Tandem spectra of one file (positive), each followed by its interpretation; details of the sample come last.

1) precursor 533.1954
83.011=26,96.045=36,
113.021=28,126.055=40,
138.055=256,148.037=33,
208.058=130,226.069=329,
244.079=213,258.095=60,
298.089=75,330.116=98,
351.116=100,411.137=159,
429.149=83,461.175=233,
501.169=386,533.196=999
C20H34N2NaO13+; most likely C20H34N2O13 as [M+Na]+. No structure assigned. Confidence 0.99. tR 4.2 min.
Ranked candidates for C20H34N2O13 [M+Na]+: COC1OC(CO)C(OC2OC(CO)C(O)C(O)C2NC(C)=O)C(OC(C)C(=O)O)C1NC(C)=O (in silico) 0.18; other 0.82
Assigned peaks: 83.011 = C2H4NaO2+; 96.045 = C5H6NO+; 113.021 = C3H6NaO3+; 126.055 = C6H8NO2+; 138.055 = C7H8NO2+; 148.037 = C6H7NNaO2+; 208.058 = C8H11NNaO4+; 226.069 = C8H13NNaO5+; 244.079 = C8H15NNaO6+; 258.095 = C9H17NNaO6+; 298.089 = C11H17NNaO7+; 330.116 = C12H21NNaO8+; 351.116 = C14H20N2NaO7+; 411.137 = C16H24N2NaO9+; 429.149 = C16H26N2NaO10+; 461.175 = C17H30N2NaO11+ (loss of C3H4O2); 501.169 = C19H30N2NaO12+ (loss of CH4O); 533.196 = C20H34N2NaO13+ precursor

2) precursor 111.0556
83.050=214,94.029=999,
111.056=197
C5H7N2O+; most likely C5H6N2O as [M+H]+. No structure assigned. Confidence 0.95. tR 4.2 min.
Assigned peaks: 94.029 = C5H4NO+ (loss of NH3); 111.056 = C5H7N2O+ precursor

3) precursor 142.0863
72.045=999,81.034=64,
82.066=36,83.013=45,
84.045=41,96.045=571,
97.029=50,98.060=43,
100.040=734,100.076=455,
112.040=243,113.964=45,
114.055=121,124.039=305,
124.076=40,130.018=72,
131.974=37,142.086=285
The ion is C7H12NO2+. Confidence 0.99. tR 4.3 min.
Assigned peaks: 72.045 = C3H6NO+ (loss of C4H6O); 81.034 = C5H5O+ (loss of C2H7NO); 83.013 = C4H3O2+ (loss of C3H9N); 84.045 = C4H6NO+ (loss of C3H6O); 96.045 = C5H6NO+ (loss of C2H6O); 97.029 = C5H5O2+ (loss of C2H7N); 98.060 = C5H8NO+ (loss of C2H4O); 100.040 = C4H6NO2+ (loss of C3H6); 100.076 = C5H10NO+ (loss of C2H2O); 112.040 = C5H6NO2+ (loss of C2H6); 114.055 = C5H8NO2+ (loss of C2H4); 124.076 = C7H10NO+ (loss of H2O); 142.086 = C7H12NO2+ precursor

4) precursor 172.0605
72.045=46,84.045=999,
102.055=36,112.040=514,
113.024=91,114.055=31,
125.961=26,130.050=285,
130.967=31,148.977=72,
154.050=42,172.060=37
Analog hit: N-acetyl-dl-glutamic acid | CC(=O)NC(CCC(=O)O)C(=O)O | [M+H]+ | delta -18.0106 | -H2O. That gives C7H10NO4+. The scaffold is a hypothesis. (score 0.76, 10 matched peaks). tR 4.3 min.
Assigned peaks: 84.045 = C4H6NO+ (loss of C3H4O3); 102.055 = C4H8NO2+ (loss of C3H2O2); 112.040 = C5H6NO2+ (loss of C2H4O2); 130.050 = C5H8NO3+ (loss of C2H2O); 154.050 = C7H8NO3+ (loss of H2O); 172.060 = C7H10NO4+ precursor

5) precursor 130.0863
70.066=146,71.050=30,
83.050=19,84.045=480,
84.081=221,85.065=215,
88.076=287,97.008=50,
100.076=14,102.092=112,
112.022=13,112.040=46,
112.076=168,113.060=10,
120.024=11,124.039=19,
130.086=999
C6H12NO2+; most likely C6H11NO2 as [M+H]+. No structure assigned. Confidence 0.78. tR 4.4 min.
Assigned peaks: 70.066 = C4H8N+ (loss of C2H4O2); 71.050 = C4H7O+ (loss of C2H5NO); 84.045 = C4H6NO+ (loss of C2H6O); 84.081 = C5H10N+ (loss of CH2O2); 85.065 = C5H9O+ (loss of CH3NO); 88.076 = C4H10NO+ (loss of C2H2O); 102.092 = C5H12NO+ (loss of CO); 112.076 = C6H10NO+ (loss of H2O); 130.086 = C6H12NO2+ precursor

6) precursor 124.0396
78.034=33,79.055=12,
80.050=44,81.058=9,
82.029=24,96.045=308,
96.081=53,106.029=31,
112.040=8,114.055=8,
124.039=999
The ion is C6H6NO2+. Confidence 1.00. tR 4.4 min.
Assigned peaks: 78.034 = C5H4N+ (loss of CH2O2); 80.050 = C5H6N+ (loss of CO2); 82.029 = C4H4NO+ (loss of C2H2O); 96.045 = C5H6NO+ (loss of CO); 106.029 = C6H4NO+ (loss of H2O); 124.039 = C6H6NO2+ precursor

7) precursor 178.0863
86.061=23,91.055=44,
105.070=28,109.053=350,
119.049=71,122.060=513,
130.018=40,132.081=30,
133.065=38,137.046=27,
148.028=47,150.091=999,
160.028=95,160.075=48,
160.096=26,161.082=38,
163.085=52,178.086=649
The ion is C10H12NO2+. Confidence 0.99. tR 4.4 min.
Assigned peaks: 91.055 = C7H7+ (loss of C3H5NO2); 109.053 = C6H7NO+•; 119.049 = C8H7O+ (loss of C2H5NO); 122.060 = C7H8NO+ (loss of C3H4O); 150.091 = C9H12NO+ (loss of CO); 160.075 = C10H10NO+ (loss of H2O); 178.086 = C10H12NO2+ precursor

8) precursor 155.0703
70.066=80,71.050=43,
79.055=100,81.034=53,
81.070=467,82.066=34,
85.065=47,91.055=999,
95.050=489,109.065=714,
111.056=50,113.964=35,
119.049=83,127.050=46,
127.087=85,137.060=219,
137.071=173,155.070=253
C8H11O3+; most likely C8H10O3 as [M+H]+. No structure assigned. Confidence 0.86. tR 4.5 min.
Assigned peaks: 71.050 = C4H7O+ (loss of C4H4O2); 79.055 = C6H7+ (loss of C2H4O3); 81.034 = C5H5O+ (loss of C3H6O2); 81.070 = C6H9+ (loss of C2H2O3); 85.065 = C5H9O+ (loss of C3H2O2); 91.055 = C7H7+ (loss of CH2O2 + H2O); 95.050 = C6H7O+ (loss of C2H4O2); 109.065 = C7H9O+ (loss of CH2O2); 119.049 = C8H7O+ (loss of 2 H2O); 137.060 = C8H9O2+ (loss of H2O); 155.070 = C8H11O3+ precursor

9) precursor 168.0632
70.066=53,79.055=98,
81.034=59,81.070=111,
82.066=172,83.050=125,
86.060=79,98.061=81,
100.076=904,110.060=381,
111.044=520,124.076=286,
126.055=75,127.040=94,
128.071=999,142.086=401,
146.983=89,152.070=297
C6H11NNaO3+; most likely C6H11NO3 as [M+Na]+. No structure assigned. This ion alone may not settle the call. Confidence 0.92. tR 4.5 min.
Assigned peaks: 70.066 = C4H8N+ (loss of C2H3NaO3); 79.055 = C6H7+ (loss of H4NNaO3); 81.034 = C5H5O+ (loss of CH6NNaO2); 81.070 = C6H9+ (loss of H2NNaO3); 82.066 = C5H8N+ (loss of CH3NaO3); 83.050 = C5H7O+ (loss of CH4NNaO2); 86.060 = C4H8NO+ (loss of C2H3NaO2); 98.061 = C5H8NO+ (loss of CH3NaO2); 100.076 = C5H10NO+ (loss of CHNaO2); 110.060 = C6H8NO+ (loss of H3NaO2); 111.044 = C6H7O2+ (loss of H4NNaO); 126.055 = C6H8NO2+ (loss of H3NaO); 127.040 = C6H7O3+ (loss of H4NNa); 128.071 = C6H10NO2+ (loss of HNaO)

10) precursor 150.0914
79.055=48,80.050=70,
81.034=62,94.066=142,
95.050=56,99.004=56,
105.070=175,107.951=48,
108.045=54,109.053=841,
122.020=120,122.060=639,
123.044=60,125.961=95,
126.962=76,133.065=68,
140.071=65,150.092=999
The ion is C9H12NO+. Possibly formed in the source. Confidence 1.00. tR 4.5 min.
Assigned peaks: 79.055 = C6H7+ (loss of C3H5NO); 80.050 = C5H6N+ (loss of C4H6O); 81.034 = C5H5O+ (loss of C4H7N); 94.066 = C6H8N+ (loss of C3H4O); 95.050 = C6H7O+ (loss of C3H5N); 105.070 = C8H9+ (loss of CH3NO); 108.045 = C6H6NO+ (loss of C3H6); 109.053 = C6H7NO+•; 122.060 = C7H8NO+ (loss of C2H4); 133.065 = C9H9O+ (loss of NH3); 150.092 = C9H12NO+ precursor

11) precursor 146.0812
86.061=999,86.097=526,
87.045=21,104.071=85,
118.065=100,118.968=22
C6H12NO3+; most likely C6H11NO3 as [M+H]+. No structure assigned. Confidence 0.97. tR 4.6 min.
Assigned peaks: 86.061 = C4H8NO+ (loss of C2H4O2); 104.071 = C4H10NO2+ (loss of C2H2O)

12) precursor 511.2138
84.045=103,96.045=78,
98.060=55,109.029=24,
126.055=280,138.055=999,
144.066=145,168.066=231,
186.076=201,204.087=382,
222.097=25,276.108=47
The ion is C20H35N2O13+. Confidence 1.00. tR 4.6 min.
Assigned peaks: 84.045 = C4H6NO+; 96.045 = C5H6NO+; 98.060 = C5H8NO+; 126.055 = C6H8NO2+; 138.055 = C7H8NO2+; 144.066 = C6H10NO3+; 168.066 = C8H10NO3+; 186.076 = C8H12NO4+; 204.087 = C8H14NO5+; 276.108 = C11H18NO7+

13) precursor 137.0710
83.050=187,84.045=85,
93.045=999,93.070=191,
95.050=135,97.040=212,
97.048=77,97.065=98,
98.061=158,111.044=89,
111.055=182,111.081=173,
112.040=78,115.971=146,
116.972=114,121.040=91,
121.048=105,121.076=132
The ion is C7H9N2O+. Confidence 0.99. tR 4.6 min.
Assigned peaks: 83.050 = C5H7O+ (loss of C2H2N2); 84.045 = C4H6NO+ (loss of C3H3N); 93.045 = C5H5N2+ (loss of C2H4O); 97.040 = C4H5N2O+ (loss of C3H4); 97.065 = C6H9O+ (loss of CN2); 98.061 = C5H8NO+ (loss of C2HN); 111.055 = C5H7N2O+ (loss of C2H2); 121.040 = C6H5N2O+ (loss of CH4)

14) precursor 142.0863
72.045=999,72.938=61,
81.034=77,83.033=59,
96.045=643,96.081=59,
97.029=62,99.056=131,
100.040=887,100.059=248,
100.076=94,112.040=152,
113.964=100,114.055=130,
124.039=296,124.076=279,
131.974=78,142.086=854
The ion is C7H12NO2+. Confidence 0.99. tR 4.7 min.
Assigned peaks: 72.045 = C3H6NO+ (loss of C4H6O); 81.034 = C5H5O+ (loss of C2H7NO); 96.045 = C5H6NO+ (loss of C2H6O); 96.081 = C6H10N+ (loss of CH2O2); 97.029 = C5H5O2+ (loss of C2H7N); 100.040 = C4H6NO2+ (loss of C3H6); 100.076 = C5H10NO+ (loss of C2H2O); 112.040 = C5H6NO2+ (loss of C2H6); 114.055 = C5H8NO2+ (loss of C2H4); 124.076 = C7H10NO+ (loss of H2O); 142.086 = C7H12NO2+ precursor

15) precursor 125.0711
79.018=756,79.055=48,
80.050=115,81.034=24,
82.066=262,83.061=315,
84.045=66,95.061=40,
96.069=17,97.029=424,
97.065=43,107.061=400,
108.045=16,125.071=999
The ion is C6H9N2O+. Confidence 0.98. tR 4.7 min.
Assigned peaks: 79.018 = C5H3O+ (loss of CH6N2); 80.050 = C5H6N+ (loss of CH3NO); 82.066 = C5H8N+ (loss of HNCO); 83.061 = C4H7N2+ (loss of C2H2O); 84.045 = C4H6NO+ (loss of C2H3N); 95.061 = C5H7N2+ (loss of CH2O); 107.061 = C6H7N2+ (loss of H2O); 125.071 = C6H9N2O+ precursor

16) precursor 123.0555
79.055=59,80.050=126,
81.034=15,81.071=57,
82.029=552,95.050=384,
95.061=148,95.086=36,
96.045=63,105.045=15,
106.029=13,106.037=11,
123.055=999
The ion is C6H7N2O+. Confidence 1.00. tR 4.7 min.
Assigned peaks: 80.050 = C5H6N+ (loss of HNCO); 82.029 = C4H4NO+ (loss of C2H3N); 95.061 = C5H7N2+ (loss of CO); 96.045 = C5H6NO+ (loss of HCN); 123.055 = C6H7N2O+ precursor

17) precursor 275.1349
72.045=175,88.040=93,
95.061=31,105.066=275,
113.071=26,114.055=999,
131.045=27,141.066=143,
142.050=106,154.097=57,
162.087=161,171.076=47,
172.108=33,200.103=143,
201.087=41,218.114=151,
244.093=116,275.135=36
C10H19N4O5+; most likely C10H18N4O5 as [M+H]+. No structure assigned. Confidence 0.99. tR 4.8 min.
Assigned peaks: 72.045 = C3H6NO+; 88.040 = C3H6NO2+; 105.066 = C3H9N2O2+; 114.055 = C5H8NO2+; 141.066 = C6H9N2O2+; 142.050 = C6H8NO3+; 154.097 = C7H12N3O+; 162.087 = C5H12N3O3+; 171.076 = C7H11N2O3+; 200.103 = C8H14N3O3+ (loss of C2H5NO2); 201.087 = C8H13N2O4+ (loss of C2H6N2O); 218.114 = C8H16N3O4+ (loss of C2H3NO); 244.093 = C9H14N3O5+ (loss of CH5N); 275.135 = C10H19N4O5+ precursor

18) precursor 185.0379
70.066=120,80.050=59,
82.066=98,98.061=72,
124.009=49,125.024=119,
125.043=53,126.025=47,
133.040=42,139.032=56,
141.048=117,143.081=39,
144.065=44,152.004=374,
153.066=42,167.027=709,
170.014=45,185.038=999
C7H9N2O2S+; most likely C7H8N2O2S as [M+H]+. No structure assigned. Confidence 0.95. tR 4.9 min.
Ranked candidates for C7H8N2O2S [M+H]+: 3-amino-2-methylsulfanylpyridine-4-carboxylic acid, CSc1nccc(C(=O)O)c1N 0.10; other 0.90
Assigned peaks: 70.066 = C4H8N+; 80.050 = C5H6N+; 82.066 = C5H8N+; 98.061 = C5H8NO+ (loss of C2HNOS); 133.040 = C7H5N2O+ (loss of H4OS); 139.032 = C6H7N2S+ (loss of CH2O2); 141.048 = C6H9N2S+ (loss of CO2); 152.004 = C6H4N2OS+•; 153.066 = C7H9N2O2+ (loss of S); 167.027 = C7H7N2OS+ (loss of H2O); 185.038 = C7H9N2O2S+ precursor

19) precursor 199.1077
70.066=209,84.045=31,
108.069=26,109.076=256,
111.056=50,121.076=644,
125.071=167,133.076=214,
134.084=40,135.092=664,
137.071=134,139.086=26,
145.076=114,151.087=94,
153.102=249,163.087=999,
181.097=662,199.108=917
C9H15N2O3+; most likely C9H14N2O3 as [M+H]+. No structure assigned. Class: Diazines. Confidence 0.98. tR 4.9 min.
Ranked candidates for C9H14N2O3 [M+H]+: 2-Methyl-3-(2',3',4'-trihydroxybutyl)pyrazine, Cc1nccnc1CC(O)C(O)CO 0.26; 4-(6-methylpyrazin-2-yl)butane-1,2,3-triol, Cc1cncc(CC(O)C(O)CO)n1 0.22; other 0.52
Assigned peaks: 70.066 = C4H8N+; 109.076 = C6H9N2+ (loss of C3H6O3); 111.056 = C5H7N2O+ (loss of C4H8O2); 121.076 = C7H9N2+ (loss of C2H6O3); 125.071 = C6H9N2O+ (loss of C3H6O2); 133.076 = C8H9N2+ (loss of CH6O3); 135.092 = C8H11N2+ (loss of CH2O2 + H2O); 137.071 = C7H9N2O+ (loss of C2H6O2); 145.076 = C9H9N2+ (loss of 3 H2O); 151.087 = C8H11N2O+ (loss of CH4O2); 153.102 = C8H13N2O+ (loss of CH2O2); 163.087 = C9H11N2O+ (loss of 2 H2O); 181.097 = C9H13N2O2+ (loss of H2O); 199.108 = C9H15N2O3+ precursor

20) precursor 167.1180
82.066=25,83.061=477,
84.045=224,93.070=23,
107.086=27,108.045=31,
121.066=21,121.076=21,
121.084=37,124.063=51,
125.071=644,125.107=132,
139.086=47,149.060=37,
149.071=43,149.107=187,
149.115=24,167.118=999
C9H15N2O+; most likely C9H14N2O as [M+H]+. No structure assigned. Confidence 0.73. tR 5.0 min.
Assigned peaks: 83.061 = C4H7N2+ (loss of C5H8O); 84.045 = C4H6NO+ (loss of C5H9N); 107.086 = C8H11+ (loss of CH4N2O); 108.045 = C6H6NO+ (loss of C3H9N); 125.071 = C6H9N2O+ (loss of C3H6); 125.107 = C7H13N2+ (loss of C2H2O); 139.086 = C7H11N2O+ (loss of C2H4); 149.107 = C9H13N2+ (loss of H2O); 167.118 = C9H15N2O+ precursor

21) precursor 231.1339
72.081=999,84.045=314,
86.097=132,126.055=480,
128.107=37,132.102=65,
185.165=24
The ion is C10H19N2O4+. Confidence 0.99. tR 5.0 min.
Assigned peaks: 72.081 = C4H10N+; 84.045 = C4H6NO+; 86.097 = C5H12N+; 126.055 = C6H8NO2+; 132.102 = C6H14NO2+ (loss of C4H5NO2)

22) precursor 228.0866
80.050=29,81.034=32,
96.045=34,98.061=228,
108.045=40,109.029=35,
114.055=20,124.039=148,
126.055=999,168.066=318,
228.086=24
The ion is C10H14NO5+. Confidence 1.00. tR 5.0 min.
Assigned peaks: 98.061 = C5H8NO+; 108.045 = C6H6NO+; 124.039 = C6H6NO2+; 126.055 = C6H8NO2+; 168.066 = C8H10NO3+ (loss of C2H4O2); 228.086 = C10H14NO5+ precursor

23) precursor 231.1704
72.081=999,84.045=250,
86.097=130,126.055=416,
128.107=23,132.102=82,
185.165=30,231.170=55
C11H23N2O3+; most likely C11H22N2O3 as [M+H]+. No structure assigned. Confidence 0.99. tR 5.0 min.
Assigned peaks: 72.081 = C4H10N+; 84.045 = C4H6NO+; 86.097 = C5H12N+; 126.055 = C6H8NO2+; 132.102 = C6H14NO2+ (loss of C5H9NO); 231.170 = C11H23N2O3+ precursor

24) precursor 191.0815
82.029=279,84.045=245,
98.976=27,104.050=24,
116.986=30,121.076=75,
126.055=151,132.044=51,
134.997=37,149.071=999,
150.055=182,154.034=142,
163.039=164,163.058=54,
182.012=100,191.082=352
The ion is C10H11N2O2+. Confidence 0.99. tR 5.0 min.
Assigned peaks: 82.029 = C4H4NO+; 84.045 = C4H6NO+; 121.076 = C7H9N2+ (loss of C3H2O2); 126.055 = C6H8NO2+ (loss of C4H3N); 132.044 = C8H6NO+ (loss of C2H5NO); 149.071 = C8H9N2O+ (loss of C2H2O); 150.055 = C8H8NO2+ (loss of C2H3N); 191.082 = C10H11N2O2+ precursor

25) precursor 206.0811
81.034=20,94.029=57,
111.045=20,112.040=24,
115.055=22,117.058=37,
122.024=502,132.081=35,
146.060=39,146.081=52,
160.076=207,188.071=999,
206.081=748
C11H12NO3+; most likely C11H11NO3 as [M+H]+. No structure assigned. Confidence 0.92. tR 5.1 min.
Ranked candidates for C11H11NO3 [M+H]+: C#CCCC(=O)Nc1c(O)cccc1O (in silico) 0.14; 3-[(4-hydroxyanilino)methylidene]oxolan-2-one, O=C1OCCC1=CNc1ccc(O)cc1 0.05; other 0.81
Assigned peaks: 94.029 = C5H4NO+; 122.024 = C6H4NO2+ (loss of C5H8O); 160.076 = C10H10NO+ (loss of CH2O2); 188.071 = C11H10NO2+ (loss of H2O); 206.081 = C11H12NO3+ precursor

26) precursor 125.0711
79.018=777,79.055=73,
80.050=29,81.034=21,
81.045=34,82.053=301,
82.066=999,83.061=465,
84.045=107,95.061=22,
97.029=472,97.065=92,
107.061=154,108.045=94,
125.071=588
The ion is C6H9N2O+. Confidence 0.95. tR 5.1 min.
Assigned peaks: 79.018 = C5H3O+ (loss of CH6N2); 82.066 = C5H8N+ (loss of HNCO); 83.061 = C4H7N2+ (loss of C2H2O); 84.045 = C4H6NO+ (loss of C2H3N); 107.061 = C6H7N2+ (loss of H2O); 108.045 = C6H6NO+ (loss of NH3); 125.071 = C6H9N2O+ precursor

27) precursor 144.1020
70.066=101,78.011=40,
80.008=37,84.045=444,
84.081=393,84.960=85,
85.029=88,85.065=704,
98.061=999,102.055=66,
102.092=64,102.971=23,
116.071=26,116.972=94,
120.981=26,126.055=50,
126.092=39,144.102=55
The ion is C7H14NO2+. Confidence 1.00. tR 5.2 min.
Assigned peaks: 70.066 = C4H8N+ (loss of C3H6O2); 84.045 = C4H6NO+ (loss of C3H8O); 84.081 = C5H10N+ (loss of C2H4O2); 85.029 = C4H5O2+ (loss of C3H9N); 85.065 = C5H9O+ (loss of C2H5NO); 98.061 = C5H8NO+ (loss of C2H6O); 102.055 = C4H8NO2+ (loss of C3H6); 102.092 = C5H12NO+ (loss of C2H2O); 144.102 = C7H14NO2+ precursor

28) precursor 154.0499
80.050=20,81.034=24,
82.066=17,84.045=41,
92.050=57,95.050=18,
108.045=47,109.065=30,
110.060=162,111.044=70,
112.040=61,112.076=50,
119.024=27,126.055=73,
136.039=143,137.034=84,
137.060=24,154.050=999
C7H8NO3+; most likely C7H7NO3 as [M+H]+. No structure assigned. Confidence 0.95. tR 5.2 min.
Ranked candidates for C7H7NO3 [M+H]+: 3-amino-5-hydroxybenzoic acid, Nc1cc(O)cc(C(=O)O)c1 0.16; 3-amino-4-hydroxybenzoic acid, Nc1cc(C(=O)O)ccc1O 0.10; 4-Amino-3-hydroxybenzoic acid, Nc1ccc(C(=O)O)cc1O 0.06; 5-Aminosalicylic acid, Nc1ccc(O)c(C(=O)O)c1 0.03; other 0.65
Assigned peaks: 80.050 = C5H6N+ (loss of C2H2O3); 81.034 = C5H5O+ (loss of C2H3NO2); 82.066 = C5H8N+ (loss of C2O3); 84.045 = C4H6NO+ (loss of C3H2O2); 92.050 = C6H6N+ (loss of CH2O3); 95.050 = C6H7O+ (loss of CHNO2); 108.045 = C6H6NO+ (loss of CH2O2); 110.060 = C6H8NO+ (loss of CO2); 111.044 = C6H7O2+ (loss of HNCO); 112.040 = C5H6NO2+ (loss of C2H2O); 126.055 = C6H8NO2+ (loss of CO); 136.039 = C7H6NO2+ (loss of H2O); 154.050 = C7H8NO3+ precursor

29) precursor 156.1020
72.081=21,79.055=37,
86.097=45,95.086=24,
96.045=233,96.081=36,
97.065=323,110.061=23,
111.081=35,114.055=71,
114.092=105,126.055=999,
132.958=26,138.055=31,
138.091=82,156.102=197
The ion is C8H14NO2+. Confidence 1.00. tR 5.2 min.
Assigned peaks: 86.097 = C5H12N+ (loss of C3H2O2); 96.045 = C5H6NO+ (loss of C3H8O); 97.065 = C6H9O+ (loss of C2H5NO); 114.055 = C5H8NO2+ (loss of C3H6); 114.092 = C6H12NO+ (loss of C2H2O); 126.055 = C6H8NO2+ (loss of C2H6); 138.091 = C8H12NO+ (loss of H2O); 156.102 = C8H14NO2+ precursor

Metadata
Species: Streptomyces sp. 11-1-2
Mass spectrometer: Q Exactive
Study design: Streptomyces sp. 11-1-2, a potato scab pathogen, was cultured on two nutrient-rich agar media to profile its specialized metabolites, including the phytotoxins nigericin and geldanamycin. Extracts from strain cultures were compared with medium-only controls.
This injection: material: agar culture ethyl acetate extract; strain: 11-1-2; genotype: wild type; medium: yeast extract-malt extract-starch agar; time: 14 days
Project: Metabolomics of plant pathogen Streptomyces sp. 11-1-2
